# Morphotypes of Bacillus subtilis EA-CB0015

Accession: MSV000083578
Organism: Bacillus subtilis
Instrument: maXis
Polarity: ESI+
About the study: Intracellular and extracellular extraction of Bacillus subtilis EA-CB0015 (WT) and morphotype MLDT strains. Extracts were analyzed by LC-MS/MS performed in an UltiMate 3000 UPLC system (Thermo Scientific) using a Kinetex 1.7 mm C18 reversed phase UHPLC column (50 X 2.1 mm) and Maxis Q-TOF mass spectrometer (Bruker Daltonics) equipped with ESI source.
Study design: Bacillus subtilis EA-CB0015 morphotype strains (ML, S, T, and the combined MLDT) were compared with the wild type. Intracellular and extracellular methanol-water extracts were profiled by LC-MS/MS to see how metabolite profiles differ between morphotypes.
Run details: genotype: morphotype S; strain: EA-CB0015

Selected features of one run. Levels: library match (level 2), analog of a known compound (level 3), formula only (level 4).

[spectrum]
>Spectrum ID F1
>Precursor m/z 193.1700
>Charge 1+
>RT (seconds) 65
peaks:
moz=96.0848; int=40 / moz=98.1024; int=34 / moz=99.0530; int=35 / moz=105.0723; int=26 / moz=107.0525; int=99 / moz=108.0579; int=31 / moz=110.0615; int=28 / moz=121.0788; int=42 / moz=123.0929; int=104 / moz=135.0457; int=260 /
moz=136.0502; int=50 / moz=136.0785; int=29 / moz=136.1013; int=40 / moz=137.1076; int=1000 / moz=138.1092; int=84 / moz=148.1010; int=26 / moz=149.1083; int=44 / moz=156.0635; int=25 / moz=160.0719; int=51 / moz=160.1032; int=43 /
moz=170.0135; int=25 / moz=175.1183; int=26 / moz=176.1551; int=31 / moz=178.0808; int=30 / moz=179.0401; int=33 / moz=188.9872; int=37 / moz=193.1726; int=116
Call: Ion formula C12H21N2+; adduct and structure open. Confidence 0.99.
Peaks:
  123.0929: C7H11N2+
  137.1076: C8H13N2+
  149.1083: C9H13N2+
  193.1726: C12H21N2+ (precursor)

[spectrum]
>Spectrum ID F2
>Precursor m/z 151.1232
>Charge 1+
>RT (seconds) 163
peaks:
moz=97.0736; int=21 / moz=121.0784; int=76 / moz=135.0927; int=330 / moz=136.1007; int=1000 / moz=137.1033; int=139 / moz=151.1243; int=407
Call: Likely formula C9H14N2 ([M+H]+, ion C9H15N2+). Class: Diazines. Confidence 0.99.
Peaks:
  135.0927: C8H11N2+
  151.1243: C9H15N2+ (precursor)
Chance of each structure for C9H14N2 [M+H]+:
  2-ethyl-3,5,6-trimethylpyrazine, CCc1nc(C)c(C)nc1C 15%
  3,5-diethyl-2-methylpyrazine, CCc1cnc(C)c(CC)n1 7%
  Diethylmethyl pyrazine, CCc1ncc(C)nc1CC 6%
  2,5-diethyl-3-methylpyrazine, CCc1cnc(CC)c(C)n1 4%
  something else 68%

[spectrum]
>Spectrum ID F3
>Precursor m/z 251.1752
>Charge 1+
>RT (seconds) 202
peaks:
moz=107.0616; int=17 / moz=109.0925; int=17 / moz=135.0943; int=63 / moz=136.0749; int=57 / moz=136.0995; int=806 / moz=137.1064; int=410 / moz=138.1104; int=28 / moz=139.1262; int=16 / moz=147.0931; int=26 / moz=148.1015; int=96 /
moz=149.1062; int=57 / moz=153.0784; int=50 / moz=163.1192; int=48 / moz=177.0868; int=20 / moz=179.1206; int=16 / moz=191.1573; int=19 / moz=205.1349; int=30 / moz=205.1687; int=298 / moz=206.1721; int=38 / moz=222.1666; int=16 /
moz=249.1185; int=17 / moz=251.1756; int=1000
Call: Likely formula C14H22N2O2 ([M+H]+, ion C14H23N2O2+). Confidence 0.97.
Peaks:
  136.0749: C8H10NO+
  137.1064: C8H13N2+
  205.1687: C13H21N2+
  251.1756: C14H23N2O2+ (precursor)

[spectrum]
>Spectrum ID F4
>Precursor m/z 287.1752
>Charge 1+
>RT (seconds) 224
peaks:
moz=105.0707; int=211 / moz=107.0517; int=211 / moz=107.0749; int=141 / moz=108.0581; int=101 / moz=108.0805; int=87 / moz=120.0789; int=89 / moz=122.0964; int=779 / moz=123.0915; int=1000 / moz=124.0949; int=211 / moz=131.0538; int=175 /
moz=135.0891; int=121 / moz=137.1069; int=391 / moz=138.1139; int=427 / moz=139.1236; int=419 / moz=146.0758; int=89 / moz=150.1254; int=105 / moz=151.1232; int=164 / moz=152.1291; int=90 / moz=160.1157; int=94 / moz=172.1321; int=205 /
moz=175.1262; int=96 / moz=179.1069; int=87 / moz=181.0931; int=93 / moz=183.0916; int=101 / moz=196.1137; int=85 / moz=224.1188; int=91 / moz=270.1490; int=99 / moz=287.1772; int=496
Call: Likely formula C17H22N2O2 ([M+H]+, ion C17H23N2O2+). Class: Carboxylic acids and derivatives. Confidence 0.92.
Peaks:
  105.0707: C8H9+
  108.0805: C7H10N+
  122.0964: C8H12N+
  123.0915: C7H11N2+
  137.1069: C8H13N2+
  139.1236: C8H15N2+
  151.1232: C9H15N2+
  172.1321: C9H18NO2+
  179.1069: C11H15O2+
  183.0916: C12H11N2+
  196.1137: C14H14N+
  270.1490: C17H20NO2+
  287.1772: C17H23N2O2+ (precursor)

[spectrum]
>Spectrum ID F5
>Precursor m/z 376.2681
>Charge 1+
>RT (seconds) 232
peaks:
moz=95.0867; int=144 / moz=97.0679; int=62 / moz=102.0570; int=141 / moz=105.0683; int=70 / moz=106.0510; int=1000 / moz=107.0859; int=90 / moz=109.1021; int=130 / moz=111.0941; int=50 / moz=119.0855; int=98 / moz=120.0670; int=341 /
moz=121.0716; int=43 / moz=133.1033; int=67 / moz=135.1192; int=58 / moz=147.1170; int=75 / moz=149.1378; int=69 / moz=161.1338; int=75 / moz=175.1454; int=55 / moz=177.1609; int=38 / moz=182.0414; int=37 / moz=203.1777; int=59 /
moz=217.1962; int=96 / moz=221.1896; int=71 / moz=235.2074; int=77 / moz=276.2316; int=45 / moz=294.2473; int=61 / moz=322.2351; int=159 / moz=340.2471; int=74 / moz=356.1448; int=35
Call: Likely formula C19H37NO6 ([M+H]+, ion C19H38NO6+). Confidence 0.93.
Peaks:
  95.0867: C7H11+
  106.0510: C3H8NO3+
  107.0859: C8H11+
  109.1021: C8H13+
  119.0855: C9H11+
  120.0670: C4H10NO3+
  147.1170: C11H15+
  161.1338: C12H17+
  217.1962: C16H25+
  235.2074: C16H27O+
  276.2316: C18H30NO+
  340.2471: C19H34NO4+

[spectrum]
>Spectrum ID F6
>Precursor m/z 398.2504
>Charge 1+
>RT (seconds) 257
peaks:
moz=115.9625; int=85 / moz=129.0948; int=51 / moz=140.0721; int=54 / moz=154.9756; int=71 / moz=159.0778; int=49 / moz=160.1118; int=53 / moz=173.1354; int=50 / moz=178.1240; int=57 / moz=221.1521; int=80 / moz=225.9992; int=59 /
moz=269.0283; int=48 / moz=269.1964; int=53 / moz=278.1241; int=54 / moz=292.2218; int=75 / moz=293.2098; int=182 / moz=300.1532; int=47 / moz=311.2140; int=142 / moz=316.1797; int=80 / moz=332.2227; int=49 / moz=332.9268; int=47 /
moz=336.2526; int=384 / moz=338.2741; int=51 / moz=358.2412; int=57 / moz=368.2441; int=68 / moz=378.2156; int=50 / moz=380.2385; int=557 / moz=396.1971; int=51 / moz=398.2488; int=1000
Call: Likely formula C19H37NO6 ([M+Na]+, ion C19H37NNaO6+). This ion alone may not settle the call. Confidence 0.91.
Peaks:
  140.0721: C7H10NO2+
  160.1118: C11H14N+
  178.1240: C11H16NO+
  221.1521: C12H22NaO2+
  336.2526: C18H35NNaO3+
  368.2441: C18H35NNaO5+
  380.2385: C19H35NNaO5+
  398.2488: C19H37NNaO6+ (precursor)

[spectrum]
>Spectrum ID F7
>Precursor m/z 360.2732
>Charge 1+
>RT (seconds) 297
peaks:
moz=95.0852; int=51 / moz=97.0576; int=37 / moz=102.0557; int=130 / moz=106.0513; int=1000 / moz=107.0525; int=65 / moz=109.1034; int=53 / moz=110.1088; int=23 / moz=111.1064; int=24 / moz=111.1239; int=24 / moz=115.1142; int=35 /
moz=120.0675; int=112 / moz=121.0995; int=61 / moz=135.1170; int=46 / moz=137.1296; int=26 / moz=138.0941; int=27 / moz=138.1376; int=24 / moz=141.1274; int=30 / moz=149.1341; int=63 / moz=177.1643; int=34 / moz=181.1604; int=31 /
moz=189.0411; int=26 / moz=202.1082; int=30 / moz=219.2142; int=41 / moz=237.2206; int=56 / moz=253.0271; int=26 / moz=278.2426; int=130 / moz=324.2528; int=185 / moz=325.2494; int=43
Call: Likely formula C19H37NO5 ([M+H]+, ion C19H38NO5+). Class: Carboxylic acids and derivatives. Confidence 0.96.
Peaks:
  95.0852: C7H11+
  102.0557: C4H8NO2+
  106.0513: C3H8NO3+
  135.1170: C10H15+
  149.1341: C11H17+
  237.2206: C16H29O+
  324.2528: C19H34NO3+

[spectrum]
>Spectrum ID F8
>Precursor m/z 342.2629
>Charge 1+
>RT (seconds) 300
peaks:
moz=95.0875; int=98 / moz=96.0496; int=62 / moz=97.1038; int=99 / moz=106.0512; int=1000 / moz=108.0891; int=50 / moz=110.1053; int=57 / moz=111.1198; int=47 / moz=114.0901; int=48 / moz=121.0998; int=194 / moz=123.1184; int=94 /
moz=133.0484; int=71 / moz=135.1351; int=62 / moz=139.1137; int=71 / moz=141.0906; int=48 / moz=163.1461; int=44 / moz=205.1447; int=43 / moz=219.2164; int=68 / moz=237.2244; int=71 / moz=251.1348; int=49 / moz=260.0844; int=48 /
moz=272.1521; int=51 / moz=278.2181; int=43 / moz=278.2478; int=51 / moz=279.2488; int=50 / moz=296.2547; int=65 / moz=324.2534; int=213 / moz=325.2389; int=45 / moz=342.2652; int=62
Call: Ion formula C19H36NO4+; adduct and structure open. Class: Carboxylic acids and derivatives. Confidence 1.00.
Peaks:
  106.0512: C3H8NO3+
  123.1184: C9H15+
  133.0484: C5H9O4+
  141.0906: C8H13O2+
  205.1447: C10H21O4+
  278.2478: C18H32NO+
  324.2534: C19H34NO3+
  325.2389: C19H33O4+
  342.2652: C19H36NO4+ (precursor)

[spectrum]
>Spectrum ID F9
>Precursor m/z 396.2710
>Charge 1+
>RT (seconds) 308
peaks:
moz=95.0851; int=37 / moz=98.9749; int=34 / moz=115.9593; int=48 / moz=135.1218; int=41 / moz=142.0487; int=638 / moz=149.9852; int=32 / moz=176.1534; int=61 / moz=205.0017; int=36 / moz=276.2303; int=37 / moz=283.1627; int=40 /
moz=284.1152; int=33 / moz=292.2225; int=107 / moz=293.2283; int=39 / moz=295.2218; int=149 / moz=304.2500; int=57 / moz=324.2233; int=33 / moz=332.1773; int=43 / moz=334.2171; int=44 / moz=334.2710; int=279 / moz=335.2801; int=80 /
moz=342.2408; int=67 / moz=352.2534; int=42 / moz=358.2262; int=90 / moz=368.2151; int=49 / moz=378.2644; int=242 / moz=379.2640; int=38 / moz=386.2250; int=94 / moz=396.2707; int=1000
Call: Ion formula C20H39NNaO5+; adduct and structure open. Class: Carboxylic acids and derivatives. Confidence 0.97.
Peaks:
  95.0851: C7H11+
  142.0487: C4H9NNaO3+
  276.2303: C16H31NNaO+
  304.2500: C16H34NO4+
  334.2710: C19H37NNaO2+
  378.2644: C20H37NNaO4+
  396.2707: C20H39NNaO5+ (precursor)

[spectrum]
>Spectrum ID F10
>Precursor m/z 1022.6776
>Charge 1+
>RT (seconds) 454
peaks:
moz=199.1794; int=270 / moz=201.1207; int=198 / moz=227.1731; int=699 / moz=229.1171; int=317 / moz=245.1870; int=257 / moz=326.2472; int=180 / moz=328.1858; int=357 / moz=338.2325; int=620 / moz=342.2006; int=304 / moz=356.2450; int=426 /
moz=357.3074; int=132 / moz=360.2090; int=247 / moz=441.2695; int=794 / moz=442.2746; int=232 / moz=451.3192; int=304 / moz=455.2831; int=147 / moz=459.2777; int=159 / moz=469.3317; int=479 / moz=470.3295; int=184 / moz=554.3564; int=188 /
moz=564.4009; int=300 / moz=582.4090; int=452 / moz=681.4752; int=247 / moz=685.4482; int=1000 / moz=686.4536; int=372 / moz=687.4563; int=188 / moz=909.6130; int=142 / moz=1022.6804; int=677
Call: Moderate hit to Surfactin B, CC(C)CC1NC(=O)C(CC(=O)O)NC(=O)C(C(C)C)NC(=O)C(CC(C)C)NC(=O)C(CC(C)C)NC(=O)C(CCC(=O)O)NC(=O)CC(CCCCCCCCC(C)C)OC(=O)C(CC(C)C)NC1=O; C52H91N7O13 as [M+H]+. The formula is firmer than the structure. Chain isomers are possible. Compound class: Peptidomimetics.
Peaks:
  245.1870: C12H25N2O3+
  1022.6804: C52H92N7O13+ (precursor)

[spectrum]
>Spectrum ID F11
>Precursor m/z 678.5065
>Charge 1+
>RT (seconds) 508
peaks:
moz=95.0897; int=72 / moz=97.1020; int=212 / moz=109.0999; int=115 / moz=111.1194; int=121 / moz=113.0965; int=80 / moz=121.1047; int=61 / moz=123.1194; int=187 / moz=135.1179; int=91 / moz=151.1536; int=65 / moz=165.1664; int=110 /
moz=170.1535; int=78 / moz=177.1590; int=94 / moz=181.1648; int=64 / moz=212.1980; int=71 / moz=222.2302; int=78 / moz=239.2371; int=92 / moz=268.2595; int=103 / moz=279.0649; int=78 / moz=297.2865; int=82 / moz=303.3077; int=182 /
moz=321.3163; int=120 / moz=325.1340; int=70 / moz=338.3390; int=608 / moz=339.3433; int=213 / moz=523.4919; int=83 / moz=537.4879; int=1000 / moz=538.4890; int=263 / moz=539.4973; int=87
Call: Level 3: PE 31:0 | C36H72NO8P | [M+H]+.
Peaks:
  97.1020: C7H13+
  113.0965: C7H13O+
  135.1179: C10H15+
  170.1535: C10H20NO+
  239.2371: C16H31O+
  303.3077: C22H39+
  321.3163: C22H41O+
  537.4879: C34H65O4+

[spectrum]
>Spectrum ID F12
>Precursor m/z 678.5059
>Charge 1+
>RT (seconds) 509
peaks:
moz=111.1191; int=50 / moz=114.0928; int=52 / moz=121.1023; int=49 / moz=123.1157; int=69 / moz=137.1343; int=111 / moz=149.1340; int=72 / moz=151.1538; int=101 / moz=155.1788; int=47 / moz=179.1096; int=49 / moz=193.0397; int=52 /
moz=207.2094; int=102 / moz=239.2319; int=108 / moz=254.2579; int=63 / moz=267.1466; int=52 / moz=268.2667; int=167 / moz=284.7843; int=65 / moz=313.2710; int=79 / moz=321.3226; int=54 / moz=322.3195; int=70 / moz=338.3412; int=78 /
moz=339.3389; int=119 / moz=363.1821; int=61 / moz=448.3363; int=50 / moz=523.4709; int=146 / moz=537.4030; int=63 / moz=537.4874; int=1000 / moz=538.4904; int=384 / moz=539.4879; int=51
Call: [M+H]+ of PE 31:0, C36H72NO8P (rule-based lipid annotation).
Peaks:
  114.0928: C6H12NO+
  121.1023: C9H13+
  123.1157: C9H15+
  137.1343: C10H17+
  149.1340: C11H17+
  155.1788: C11H23+
  207.2094: C15H27+
  268.2667: C17H34NO+
  338.3412: C22H44NO+
  523.4709: C33H63O4+
  537.4874: C34H65O4+

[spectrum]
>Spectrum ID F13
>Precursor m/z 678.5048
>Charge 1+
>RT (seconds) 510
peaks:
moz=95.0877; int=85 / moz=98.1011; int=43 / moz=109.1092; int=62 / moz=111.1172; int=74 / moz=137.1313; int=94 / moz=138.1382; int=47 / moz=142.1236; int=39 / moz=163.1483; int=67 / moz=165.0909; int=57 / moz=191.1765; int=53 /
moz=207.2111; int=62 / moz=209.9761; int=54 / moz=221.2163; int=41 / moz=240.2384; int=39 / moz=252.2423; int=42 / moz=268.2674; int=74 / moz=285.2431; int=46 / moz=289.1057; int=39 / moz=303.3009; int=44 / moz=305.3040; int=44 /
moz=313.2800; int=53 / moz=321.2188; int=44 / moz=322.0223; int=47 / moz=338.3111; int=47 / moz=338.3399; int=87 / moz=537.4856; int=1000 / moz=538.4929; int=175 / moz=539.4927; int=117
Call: Level 3: PE 31:0 | C36H72NO8P | [M+H]+.
Peaks:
  111.1172: C8H15+
  163.1483: C12H19+
  165.0909: C10H13O2+
  207.2111: C15H27+
  285.2431: C17H33O3+
  321.2188: C16H34O4P+
  338.3399: C22H44NO+
  537.4856: C34H65O4+

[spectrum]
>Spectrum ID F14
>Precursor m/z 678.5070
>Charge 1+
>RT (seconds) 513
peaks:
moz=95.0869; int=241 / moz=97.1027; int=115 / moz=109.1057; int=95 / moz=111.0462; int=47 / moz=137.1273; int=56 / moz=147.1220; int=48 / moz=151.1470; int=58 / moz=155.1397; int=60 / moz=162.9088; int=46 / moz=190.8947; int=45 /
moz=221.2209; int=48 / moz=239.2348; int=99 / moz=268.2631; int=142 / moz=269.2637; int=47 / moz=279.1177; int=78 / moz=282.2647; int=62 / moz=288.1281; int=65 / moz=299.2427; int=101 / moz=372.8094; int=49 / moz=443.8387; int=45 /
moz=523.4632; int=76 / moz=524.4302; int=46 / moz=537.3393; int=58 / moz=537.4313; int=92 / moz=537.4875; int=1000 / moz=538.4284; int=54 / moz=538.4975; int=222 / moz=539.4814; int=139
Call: Level 3: PE 31:0 | C36H72NO8P | [M+H]+.
Peaks:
  95.0869: C7H11+
  97.1027: C7H13+
  268.2631: C17H34NO+
  524.4302: C31H58NO5+
  537.4313: C29H62O6P+
  537.4875: C34H65O4+

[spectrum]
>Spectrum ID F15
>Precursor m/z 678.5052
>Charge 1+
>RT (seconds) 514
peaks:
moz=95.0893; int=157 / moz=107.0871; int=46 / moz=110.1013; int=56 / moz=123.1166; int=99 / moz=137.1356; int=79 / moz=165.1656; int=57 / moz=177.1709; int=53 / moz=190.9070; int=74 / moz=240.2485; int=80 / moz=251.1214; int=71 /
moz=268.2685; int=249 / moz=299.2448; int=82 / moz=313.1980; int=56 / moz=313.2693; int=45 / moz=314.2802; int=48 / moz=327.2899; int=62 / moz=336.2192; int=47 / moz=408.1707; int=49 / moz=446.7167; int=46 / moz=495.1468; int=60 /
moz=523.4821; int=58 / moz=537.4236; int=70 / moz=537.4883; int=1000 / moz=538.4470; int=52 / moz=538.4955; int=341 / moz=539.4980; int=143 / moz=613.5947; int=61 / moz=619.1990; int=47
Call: Fragments are those of a phosphatidylethanolamine. Mass fits PE 31:0, C36H72NO8P, as [M+H]+.
Peaks:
  107.0871: C8H11+
  123.1166: C9H15+
  165.1656: C12H21+
  313.1980: C24H25+
  327.2899: C20H39O3+
  336.2192: C19H30NO4+
  537.4883: C34H65O4+
  538.4470: C32H60NO5+

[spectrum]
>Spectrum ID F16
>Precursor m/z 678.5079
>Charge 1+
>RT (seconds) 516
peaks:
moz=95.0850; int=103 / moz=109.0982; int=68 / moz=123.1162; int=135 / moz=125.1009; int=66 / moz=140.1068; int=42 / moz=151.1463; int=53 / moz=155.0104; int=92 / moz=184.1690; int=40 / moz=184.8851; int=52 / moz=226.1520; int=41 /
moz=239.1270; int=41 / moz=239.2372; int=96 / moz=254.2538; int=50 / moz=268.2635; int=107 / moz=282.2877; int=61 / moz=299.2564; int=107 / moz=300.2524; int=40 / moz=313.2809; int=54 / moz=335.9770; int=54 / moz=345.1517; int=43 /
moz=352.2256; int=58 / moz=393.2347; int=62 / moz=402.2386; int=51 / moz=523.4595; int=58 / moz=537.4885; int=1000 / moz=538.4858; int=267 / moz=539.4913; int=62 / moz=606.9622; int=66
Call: Level 3: PE 31:0 | C36H72NO8P | [M+H]+.
Peaks:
  95.0850: C7H11+
  123.1162: C9H15+
  140.1068: C8H14NO+
  155.0104: C3H8O5P+
  184.1690: C11H22NO+
  239.1270: C13H19O4+
  239.2372: C16H31O+
  268.2635: C17H34NO+
  299.2564: C18H35O3+
  300.2524: C17H34NO3+
  537.4885: C34H65O4+
  538.4858: C33H64NO4+

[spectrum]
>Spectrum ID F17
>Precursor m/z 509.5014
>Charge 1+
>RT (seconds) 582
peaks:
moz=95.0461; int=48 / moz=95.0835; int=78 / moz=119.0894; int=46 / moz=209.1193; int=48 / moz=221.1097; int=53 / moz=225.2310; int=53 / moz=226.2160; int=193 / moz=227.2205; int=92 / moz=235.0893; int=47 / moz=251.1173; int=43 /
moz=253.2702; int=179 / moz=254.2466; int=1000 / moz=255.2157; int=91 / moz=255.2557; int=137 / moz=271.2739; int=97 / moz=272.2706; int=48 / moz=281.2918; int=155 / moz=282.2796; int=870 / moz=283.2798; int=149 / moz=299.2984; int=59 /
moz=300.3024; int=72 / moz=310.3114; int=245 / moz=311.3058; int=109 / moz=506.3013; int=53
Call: Likely formula C32H64N2O2 ([M+H]+, ion C32H65N2O2+). Class: Fatty Acyls. Confidence 0.93.
Peaks:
  226.2160: C14H28NO+
  254.2466: C16H32NO+
  271.2739: C16H35N2O+
  282.2796: C18H36NO+
  310.3114: C20H40NO+
  311.3058: C19H39N2O+
Chance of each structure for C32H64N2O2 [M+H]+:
  N-[2-(tetradecanoylamino)ethyl]hexadecanamide, CCCCCCCCCCCCCCCC(=O)NCCNC(=O)CCCCCCCCCCCCC 50%
  something else 50%

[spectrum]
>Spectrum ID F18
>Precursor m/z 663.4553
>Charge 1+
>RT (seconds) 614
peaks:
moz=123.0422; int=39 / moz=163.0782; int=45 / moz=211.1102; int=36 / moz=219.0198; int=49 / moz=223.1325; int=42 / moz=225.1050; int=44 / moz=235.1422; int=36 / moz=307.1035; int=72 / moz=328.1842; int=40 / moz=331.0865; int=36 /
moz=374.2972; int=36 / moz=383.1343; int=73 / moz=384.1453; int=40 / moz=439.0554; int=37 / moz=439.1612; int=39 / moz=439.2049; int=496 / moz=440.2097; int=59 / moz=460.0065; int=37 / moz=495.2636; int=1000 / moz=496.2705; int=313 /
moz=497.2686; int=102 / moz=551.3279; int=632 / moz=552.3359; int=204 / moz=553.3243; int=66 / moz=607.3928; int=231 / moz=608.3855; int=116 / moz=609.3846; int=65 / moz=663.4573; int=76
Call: C42H63O4P, [M+H]+: Tris(2,4-di-tert-butylphenyl)phosphate or an isomer (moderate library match). CC(C)(C)c1ccc(OP(=O)(Oc2ccc(C(C)(C)C)cc2C(C)(C)C)Oc2ccc(C(C)(C)C)cc2C(C)(C)C)c(C(C)(C)C)c1. (Organic acids and derivatives / Organic phosphoric acids and derivatives).
Peaks:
  439.2049: C26H32O4P+
  495.2636: C30H40O4P+
  551.3279: C34H48O4P+
  607.3928: C38H56O4P+
  663.4573: C42H64O4P+ (precursor)

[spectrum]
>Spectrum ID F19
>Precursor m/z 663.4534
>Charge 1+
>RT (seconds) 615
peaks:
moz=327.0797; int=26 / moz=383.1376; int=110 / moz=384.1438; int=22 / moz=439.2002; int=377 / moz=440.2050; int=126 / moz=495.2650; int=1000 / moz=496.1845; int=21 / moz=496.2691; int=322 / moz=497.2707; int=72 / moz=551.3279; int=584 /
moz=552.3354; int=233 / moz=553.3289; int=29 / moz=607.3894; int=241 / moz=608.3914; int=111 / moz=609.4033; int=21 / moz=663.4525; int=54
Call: [M+H]+, C42H63O4P, CC(C)(C)c1ccc(OP(=O)(Oc2ccc(C(C)(C)C)cc2C(C)(C)C)Oc2ccc(C(C)(C)C)cc2C(C)(C)C)c(C(C)(C)C)c1, Tris(2,4-di-tert-butylphenyl)phosphate [level 2].
Peaks:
  495.2650: C30H40O4P+
  551.3279: C34H48O4P+
  607.3894: C38H56O4P+
  609.4033: C38H58O4P+
  663.4525: C42H64O4P+ (precursor)

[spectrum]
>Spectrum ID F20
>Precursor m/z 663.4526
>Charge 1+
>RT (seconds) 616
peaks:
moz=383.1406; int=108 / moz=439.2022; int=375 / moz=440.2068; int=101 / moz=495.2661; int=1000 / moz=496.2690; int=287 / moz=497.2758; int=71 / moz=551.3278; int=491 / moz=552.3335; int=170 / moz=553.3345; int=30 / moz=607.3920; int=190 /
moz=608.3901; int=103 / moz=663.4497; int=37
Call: Neutral formula C42H63O4P ([M+H]+); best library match Tris(2,4-di-tert-butylphenyl)phosphate, SMILES C(C)(C)(C)c1cc(C(C)(C)C)ccc1OP(=O)(Oc1ccc(C(C)(C)C)cc1C(C)(C)C)Oc1ccc(C(C)(C)C)cc1C(C)(C)C. Compound class: Organic phosphoric acids and derivatives.
Peaks:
  383.1406: C22H24O4P+
  439.2022: C26H32O4P+
  495.2661: C30H40O4P+
  551.3278: C34H48O4P+
  607.3920: C38H56O4P+
  663.4497: C42H64O4P+ (precursor)

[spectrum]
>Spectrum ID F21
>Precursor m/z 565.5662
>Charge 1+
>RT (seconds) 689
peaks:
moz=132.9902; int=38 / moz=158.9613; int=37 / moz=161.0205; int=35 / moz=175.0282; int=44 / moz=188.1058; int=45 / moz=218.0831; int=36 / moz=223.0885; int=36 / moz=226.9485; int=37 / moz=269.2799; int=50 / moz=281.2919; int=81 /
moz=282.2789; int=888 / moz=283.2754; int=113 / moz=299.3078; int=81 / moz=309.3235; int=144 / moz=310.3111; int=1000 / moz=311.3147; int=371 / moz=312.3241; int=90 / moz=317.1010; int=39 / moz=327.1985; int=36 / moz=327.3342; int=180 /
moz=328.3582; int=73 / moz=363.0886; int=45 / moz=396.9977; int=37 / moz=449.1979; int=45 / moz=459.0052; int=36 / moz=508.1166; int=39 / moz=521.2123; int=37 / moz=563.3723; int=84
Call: Likely formula C36H72N2O2 ([M+H]+, ion C36H73N2O2+). Class: Fatty Acyls. Confidence 0.95.
Peaks:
  282.2789: C18H36NO+
  283.2754: C17H35N2O+
  299.3078: C18H39N2O+
  310.3111: C20H40NO+
  312.3241: C20H42NO+
  328.3582: C21H46NO+
Chance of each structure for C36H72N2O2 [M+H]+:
  N-[2-(hexadecanoylamino)ethyl]octadecanamide, CCCCCCCCCCCCCCCCCC(=O)NCCNC(=O)CCCCCCCCCCCCCCC 56%
  something else 44%

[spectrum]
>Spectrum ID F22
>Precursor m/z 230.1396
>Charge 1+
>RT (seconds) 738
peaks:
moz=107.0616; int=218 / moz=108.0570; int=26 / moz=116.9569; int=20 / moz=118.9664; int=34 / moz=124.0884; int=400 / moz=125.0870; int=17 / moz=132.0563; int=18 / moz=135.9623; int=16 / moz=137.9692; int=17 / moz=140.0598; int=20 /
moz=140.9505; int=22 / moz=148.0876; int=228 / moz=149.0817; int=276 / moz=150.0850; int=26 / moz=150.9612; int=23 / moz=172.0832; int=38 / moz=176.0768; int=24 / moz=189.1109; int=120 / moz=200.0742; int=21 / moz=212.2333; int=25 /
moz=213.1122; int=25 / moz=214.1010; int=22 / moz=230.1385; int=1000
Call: Ion formula C12H16N5+; adduct and structure open. Confidence 1.00.
Peaks:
  107.0616: C6H7N2+
  108.0570: C5H6N3+
  124.0884: C6H10N3+
  132.0563: C7H6N3+
  148.0876: C8H10N3+
  149.0817: C7H9N4+
  213.1122: C12H13N4+
  230.1385: C12H16N5+ (precursor)

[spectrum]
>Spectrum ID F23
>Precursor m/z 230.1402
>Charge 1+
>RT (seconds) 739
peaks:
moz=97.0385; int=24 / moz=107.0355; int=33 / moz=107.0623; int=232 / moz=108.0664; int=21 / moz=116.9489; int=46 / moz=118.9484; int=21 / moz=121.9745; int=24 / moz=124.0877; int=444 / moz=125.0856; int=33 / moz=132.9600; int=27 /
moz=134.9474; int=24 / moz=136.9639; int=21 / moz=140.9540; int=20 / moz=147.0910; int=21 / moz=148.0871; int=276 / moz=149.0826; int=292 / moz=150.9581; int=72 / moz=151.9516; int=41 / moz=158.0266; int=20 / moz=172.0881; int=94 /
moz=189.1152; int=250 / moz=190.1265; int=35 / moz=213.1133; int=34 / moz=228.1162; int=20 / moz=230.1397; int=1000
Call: Ion formula C12H16N5+; adduct and structure open. Class: Diazines. Confidence 1.00.
Peaks:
  107.0355: C4H3N4+
  124.0877: C6H10N3+
  147.0910: C9H11N2+
  148.0871: C8H10N3+
  149.0826: C7H9N4+
  172.0881: C10H10N3+
  189.1152: C10H13N4+
  213.1133: C12H13N4+
  230.1397: C12H16N5+ (precursor)
